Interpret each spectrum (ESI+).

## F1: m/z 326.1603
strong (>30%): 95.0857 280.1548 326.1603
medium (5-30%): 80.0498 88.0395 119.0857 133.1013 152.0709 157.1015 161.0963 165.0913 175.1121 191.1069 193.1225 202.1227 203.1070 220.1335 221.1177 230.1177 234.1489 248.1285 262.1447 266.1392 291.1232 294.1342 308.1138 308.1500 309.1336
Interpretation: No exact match. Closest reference: 3-Pyrrolidineacetic acid, 2-carboxy-4-[(1Z,3E,5R)-5-carboxy-1-methyl-1,3-hexadien-1-yl]-, (2S,3S,4S)-, CC(=CC=CC(C)C(=O)O)C1CNC(C(=O)O)C1CC(=O)O ([M+H]+ 312.1442), shifted by +14.0157 (+CH2). (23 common, 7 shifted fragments) That gives C16H23NO6 ([M+H]+). Treat the relationship as a lead only. Retention time: 264 s.
Annotated peaks: 326.1603 C16H24NO6+ precursor | 308.1500 C16H22NO5+ | 294.1342 C15H20NO5+ | 280.1548 C15H22NO4+ | 266.1392 C14H20NO4+ | 262.1447 C15H20NO3+ | 248.1285 C14H18NO3+ | 234.1489 C14H20NO2+ | 230.1177 C14H16NO2+ | 221.1177 C13H17O3+ | 220.1335 C13H18NO2+ | 203.1070 C13H15O2+ | 202.1227 C13H16NO+ | 193.1225 C12H17O2+ | 191.1069 C12H15O2+ | 175.1121 C12H15O+ | 165.0913 C10H13O2+ | 161.0963 C11H13O+ | 157.1015 C12H13+ | 152.0709 C8H10NO2+ | 133.1013 C10H13+ | 119.0857 C9H11+ | 95.0857 C7H11+ | 88.0395 C3H6NO2+ | 80.0498 C5H6N+

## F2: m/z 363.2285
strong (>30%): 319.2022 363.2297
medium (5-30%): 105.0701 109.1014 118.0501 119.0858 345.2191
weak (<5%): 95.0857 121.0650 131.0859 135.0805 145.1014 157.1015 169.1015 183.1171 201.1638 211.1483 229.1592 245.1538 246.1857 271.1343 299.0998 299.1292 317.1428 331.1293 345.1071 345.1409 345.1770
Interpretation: Ion formula C20H31N2O4+; adduct and structure open. Retention time: 260 s.
Annotated peaks: 363.2297 C20H31N2O4+ precursor | 319.2022 C18H27N2O3+ | 246.1857 C16H24NO+ | 245.1538 C16H21O2+ | 229.1592 C16H21O+ | 211.1483 C16H19+ | 201.1638 C15H21+ | 183.1171 C14H15+ | 169.1015 C13H13+ | 157.1015 C12H13+ | 145.1014 C11H13+ | 135.0805 C9H11O+ | 131.0859 C10H11+ | 121.0650 C8H9O+ | 119.0858 C9H11+ | 118.0501 C4H8NO3+ | 109.1014 C8H13+ | 105.0701 C8H9+ | 95.0857 C7H11+

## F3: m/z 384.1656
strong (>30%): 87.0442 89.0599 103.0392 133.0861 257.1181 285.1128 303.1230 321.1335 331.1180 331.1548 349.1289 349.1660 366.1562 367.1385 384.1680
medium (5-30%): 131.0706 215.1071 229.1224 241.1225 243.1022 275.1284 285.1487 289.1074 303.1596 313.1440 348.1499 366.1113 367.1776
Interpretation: Ion formula C18H26NO8+; adduct and structure open. Retention time: 260 s.
Annotated peaks: 384.1680 C18H26NO8+ precursor | 367.1385 C18H23O8+ | 349.1289 C18H21O7+ | 331.1180 C18H19O6+ | 321.1335 C17H21O6+ | 303.1230 C17H19O5+ | 289.1074 C16H17O5+ | 285.1128 C17H17O4+ | 275.1284 C16H19O4+ | 257.1181 C16H17O3+ | 243.1022 C15H15O3+ | 241.1225 C16H17O2+ | 229.1224 C15H17O2+ | 215.1071 C14H15O2+ | 133.0861 C6H13O3+ | 131.0706 C6H11O3+ | 103.0392 C4H7O3+ | 89.0599 C4H9O2+ | 87.0442 C4H7O2+

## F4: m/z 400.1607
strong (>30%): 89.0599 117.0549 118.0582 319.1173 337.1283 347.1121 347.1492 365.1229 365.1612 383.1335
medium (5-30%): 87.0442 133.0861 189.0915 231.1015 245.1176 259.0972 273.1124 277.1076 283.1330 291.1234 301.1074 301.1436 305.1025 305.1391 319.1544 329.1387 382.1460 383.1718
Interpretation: Ion C18H26NO9+, likely [M+NH4]+ of C18H22O9; structure open. Retention time: 259 s.
Annotated peaks: 383.1335 C18H23O9+ | 365.1229 C18H21O8+ | 347.1121 C18H19O7+ | 337.1283 C17H21O7+ | 319.1173 C17H19O6+ | 305.1391 C17H21O5+ | 305.1025 C16H17O6+ | 301.1074 C17H17O5+ | 291.1234 C16H19O5+ | 277.1076 C15H17O5+ | 273.1124 C16H17O4+ | 259.0972 C15H15O4+ | 245.1176 C15H17O3+ | 231.1015 C14H15O3+ | 189.0915 C12H13O2+ | 133.0861 C6H13O3+ | 117.0549 C5H9O3+ | 89.0599 C4H9O2+ | 87.0442 C4H7O2+

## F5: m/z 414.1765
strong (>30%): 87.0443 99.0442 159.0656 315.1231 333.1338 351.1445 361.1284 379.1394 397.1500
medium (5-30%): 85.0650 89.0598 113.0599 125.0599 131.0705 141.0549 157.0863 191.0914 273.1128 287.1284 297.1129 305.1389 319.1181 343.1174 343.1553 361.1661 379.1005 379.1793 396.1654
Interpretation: Ion formula C19H28NO9+; adduct and structure open. Retention time: 259 s.
Annotated peaks: 397.1500 C19H25O9+ | 396.1654 C19H26NO8+ | 379.1394 C19H23O8+ | 361.1284 C19H21O7+ | 351.1445 C18H23O7+ | 343.1174 C19H19O6+ | 333.1338 C18H21O6+ | 319.1181 C17H19O6+ | 315.1231 C18H19O5+ | 305.1389 C17H21O5+ | 297.1129 C18H17O4+ | 287.1284 C17H19O4+ | 273.1128 C16H17O4+ | 191.0914 C8H15O5+ | 159.0656 C7H11O4+ | 157.0863 C8H13O3+ | 141.0549 C7H9O3+ | 131.0705 C6H11O3+ | 125.0599 C7H9O2+ | 113.0599 C6H9O2+ | 99.0442 C5H7O2+ | 89.0598 C4H9O2+ | 87.0443 C4H7O2+ | 85.0650 C5H9O+

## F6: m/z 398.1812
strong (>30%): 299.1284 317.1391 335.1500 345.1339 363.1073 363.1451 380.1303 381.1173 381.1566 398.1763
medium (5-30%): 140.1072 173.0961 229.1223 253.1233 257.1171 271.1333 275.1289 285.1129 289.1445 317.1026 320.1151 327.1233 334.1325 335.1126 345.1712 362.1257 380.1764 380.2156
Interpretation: Ion formula C19H28NO8+; adduct and structure open. Retention time: 259 s.
Annotated peaks: 363.1451 C19H23O7+ | 345.1339 C19H21O6+ | 335.1500 C18H23O6+ | 335.1126 C17H19O7+ | 327.1233 C19H19O5+ | 317.1391 C18H21O5+ | 317.1026 C17H17O6+ | 299.1284 C18H19O4+ | 289.1445 C17H21O4+ | 285.1129 C17H17O4+ | 275.1289 C16H19O4+ | 271.1333 C17H19O3+ | 257.1171 C16H17O3+ | 253.1233 C17H17O2+ | 229.1223 C15H17O2+ | 173.0961 C12H13O+

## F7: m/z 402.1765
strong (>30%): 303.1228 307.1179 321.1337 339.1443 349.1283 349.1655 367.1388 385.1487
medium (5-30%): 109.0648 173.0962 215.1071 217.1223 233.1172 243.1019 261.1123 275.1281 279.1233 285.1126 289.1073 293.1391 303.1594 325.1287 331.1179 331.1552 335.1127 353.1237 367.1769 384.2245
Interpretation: Ion C18H28NO9+, likely [M+NH4]+ of C18H24O9; structure open. Retention time: 279 s.
Annotated peaks: 385.1487 C18H25O9+ | 367.1388 C18H23O8+ | 353.1237 C17H21O8+ | 349.1283 C18H21O7+ | 339.1443 C17H23O7+ | 335.1127 C17H19O7+ | 331.1179 C18H19O6+ | 325.1287 C16H21O7+ | 321.1337 C17H21O6+ | 307.1179 C16H19O6+ | 303.1228 C17H19O5+ | 293.1391 C16H21O5+ | 289.1073 C16H17O5+ | 285.1126 C17H17O4+ | 279.1233 C15H19O5+ | 275.1281 C16H19O4+ | 261.1123 C15H17O4+ | 243.1019 C15H15O3+ | 233.1172 C14H17O3+ | 217.1223 C14H17O2+ | 215.1071 C14H15O2+ | 173.0962 C12H13O+ | 109.0648 C7H9O+

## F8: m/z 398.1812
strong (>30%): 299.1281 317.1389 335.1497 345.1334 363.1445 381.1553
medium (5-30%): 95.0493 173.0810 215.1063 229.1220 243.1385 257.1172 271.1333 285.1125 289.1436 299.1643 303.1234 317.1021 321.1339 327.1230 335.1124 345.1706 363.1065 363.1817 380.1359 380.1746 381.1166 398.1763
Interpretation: Ion C19H28NO8+, likely [M+NH4]+ of C19H24O8; structure open. Retention time: 280 s.
Annotated peaks: 381.1553 C19H25O8+ | 363.1445 C19H23O7+ | 345.1334 C19H21O6+ | 335.1497 C18H23O6+ | 335.1124 C17H19O7+ | 327.1230 C19H19O5+ | 321.1339 C17H21O6+ | 317.1389 C18H21O5+ | 317.1021 C17H17O6+ | 303.1234 C17H19O5+ | 299.1281 C18H19O4+ | 289.1436 C17H21O4+ | 285.1125 C17H17O4+ | 271.1333 C17H19O3+ | 257.1172 C16H17O3+ | 243.1385 C16H19O2+ | 229.1220 C15H17O2+ | 215.1063 C14H15O2+ | 173.0810 C8H13O4+ | 95.0493 C6H7O+

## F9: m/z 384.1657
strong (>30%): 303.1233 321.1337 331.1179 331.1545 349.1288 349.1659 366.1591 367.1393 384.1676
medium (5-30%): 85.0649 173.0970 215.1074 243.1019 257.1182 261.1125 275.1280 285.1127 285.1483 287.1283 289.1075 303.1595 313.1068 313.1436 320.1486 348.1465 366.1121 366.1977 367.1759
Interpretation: Ion C18H26NO8+, likely [M+NH4]+ of C18H22O8; structure open. Retention time: 254 s.
Annotated peaks: 384.1676 C18H26NO8+ precursor | 367.1393 C18H23O8+ | 349.1288 C18H21O7+ | 331.1179 C18H19O6+ | 321.1337 C17H21O6+ | 313.1068 C18H17O5+ | 303.1233 C17H19O5+ | 289.1075 C16H17O5+ | 287.1283 C17H19O4+ | 285.1127 C17H17O4+ | 275.1280 C16H19O4+ | 261.1125 C15H17O4+ | 257.1182 C16H17O3+ | 243.1019 C15H15O3+ | 215.1074 C14H15O2+ | 173.0970 C12H13O+ | 85.0649 C5H9O+

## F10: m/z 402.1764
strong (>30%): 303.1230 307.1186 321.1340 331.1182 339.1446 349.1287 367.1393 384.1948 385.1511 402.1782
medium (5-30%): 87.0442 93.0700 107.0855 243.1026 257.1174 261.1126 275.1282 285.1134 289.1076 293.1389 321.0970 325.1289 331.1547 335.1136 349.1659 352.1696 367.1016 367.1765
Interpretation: Ion C18H28NO9+, likely [M+NH4]+ of C18H24O9; structure open. Retention time: 259 s.
Annotated peaks: 402.1782 C18H28NO9+ precursor | 367.1393 C18H23O8+ | 349.1287 C18H21O7+ | 339.1446 C17H23O7+ | 335.1136 C17H19O7+ | 331.1182 C18H19O6+ | 325.1289 C16H21O7+ | 321.1340 C17H21O6+ | 321.0970 C16H17O7+ | 307.1186 C16H19O6+ | 303.1230 C17H19O5+ | 293.1389 C16H21O5+ | 289.1076 C16H17O5+ | 285.1134 C17H17O4+ | 275.1282 C16H19O4+ | 261.1126 C15H17O4+ | 257.1174 C16H17O3+ | 243.1026 C15H15O3+ | 107.0855 C8H11+ | 93.0700 C7H9+ | 87.0442 C4H7O2+

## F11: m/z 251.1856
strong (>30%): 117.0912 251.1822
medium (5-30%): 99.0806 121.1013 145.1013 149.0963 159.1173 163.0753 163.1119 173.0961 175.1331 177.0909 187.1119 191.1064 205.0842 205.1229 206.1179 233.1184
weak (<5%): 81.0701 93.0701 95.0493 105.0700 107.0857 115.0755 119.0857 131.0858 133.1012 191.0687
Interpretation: Ion C12H27O5+, likely [M+H]+ of C12H26O5; structure open. Class: Organooxygen compounds. Retention time: 270 s.
Annotated peaks: 175.1331 C9H19O3+ | 163.1119 C11H15O+ | 149.0963 C10H13O+ | 133.1012 C10H13+ | 131.0858 C10H11+ | 121.1013 C9H13+ | 119.0857 C9H11+ | 117.0912 C6H13O2+ | 115.0755 C6H11O2+ | 107.0857 C8H11+ | 105.0700 C8H9+ | 99.0806 C6H11O+ | 95.0493 C6H7O+ | 93.0701 C7H9+ | 81.0701 C6H9+

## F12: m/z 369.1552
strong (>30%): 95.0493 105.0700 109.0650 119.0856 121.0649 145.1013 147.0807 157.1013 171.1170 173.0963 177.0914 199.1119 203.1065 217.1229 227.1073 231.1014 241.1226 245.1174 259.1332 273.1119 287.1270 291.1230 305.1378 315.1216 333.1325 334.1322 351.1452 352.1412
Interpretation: Ion C18H25O8+, likely [M+H]+ of C18H24O8; structure open. Retention time: 269 s.
Annotated peaks: 351.1452 C18H23O7+ | 305.1378 C17H21O5+ | 291.1230 C16H19O5+ | 273.1119 C16H17O4+ | 259.1332 C16H19O3+ | 245.1174 C15H17O3+ | 241.1226 C16H17O2+ | 231.1014 C14H15O3+ | 227.1073 C15H15O2+ | 217.1229 C14H17O2+ | 203.1065 C13H15O2+ | 199.1119 C14H15O+ | 177.0914 C11H13O2+ | 173.0963 C12H13O+ | 171.1170 C13H15+ | 157.1013 C12H13+ | 147.0807 C10H11O+ | 145.1013 C11H13+ | 121.0649 C8H9O+ | 119.0856 C9H11+ | 109.0650 C7H9O+ | 105.0700 C8H9+ | 95.0493 C6H7O+

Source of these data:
Source given for the study: environmental samples
Instrument: Q Exactive
Study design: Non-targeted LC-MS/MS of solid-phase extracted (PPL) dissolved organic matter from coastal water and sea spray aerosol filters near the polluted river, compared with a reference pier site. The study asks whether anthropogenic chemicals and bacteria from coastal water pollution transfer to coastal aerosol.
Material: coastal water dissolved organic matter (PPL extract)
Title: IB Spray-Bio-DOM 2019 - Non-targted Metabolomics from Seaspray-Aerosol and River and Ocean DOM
